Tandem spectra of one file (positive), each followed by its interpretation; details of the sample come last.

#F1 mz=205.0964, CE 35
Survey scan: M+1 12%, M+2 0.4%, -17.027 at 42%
118.065 7 C8H8N+ loss of C3H5NO2
132.081 5 C9H10N+ loss of C2H3NO2
144.080 14 C10H10N+ loss of CH3NO2
146.060 92 C9H8NO+ loss of C2H5NO
159.091 11 C10H11N2+ loss of CH2O2
170.060 6 C11H8NO+ loss of H2O + NH3
188.070 100 C11H10NO2+ loss of NH3
Result: Level 2: Tryptophan | C11H12N2O2 | [M+H]+ | NC(Cc1c[nH]c2ccccc12)C(=O)O Could also be O=C(O)CNCc1c[nH]c2ccccc12. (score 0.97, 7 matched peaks). Retention 325 s.

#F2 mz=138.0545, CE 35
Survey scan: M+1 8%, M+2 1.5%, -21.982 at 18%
93.058 1 C6H7N+•
94.065 2 C6H8N+ loss of CO2
96.045 1 C5H6NO+ loss of C2H2O
110.060 1 C6H8NO+ loss of CO
138.055 100 C7H8NO2+ precursor
Result: The ion is C7H8NO2+. Estimated probability 1.00. Retention 328 s.

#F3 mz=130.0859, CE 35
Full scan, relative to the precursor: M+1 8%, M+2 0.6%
84.061 2
84.081 100 C5H10N+ loss of CH2O2
130.086 67 C6H12NO2+ precursor
Result: Ion C6H12NO2+, likely [M+H]+ of C6H11NO2; structure open. Estimated probability 0.99. Retention 331 s.
Structure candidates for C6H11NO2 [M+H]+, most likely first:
Pipecolic acid, O=C(O)C1CCCCN1 0.07
N-Methyl-L-proline, CN1CCCC1C(=O)O 0.03
other 0.90

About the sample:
Source: Mus musculus
Instrument: Thermo Q Exactive Orbitrap
Run details: health: normal pregnancy (euglycemic); time: embryonic day 15; material: maternal serum; treatment: 13C-glucose infusion of dam for 3 hours; genotype: wild type dam
Title: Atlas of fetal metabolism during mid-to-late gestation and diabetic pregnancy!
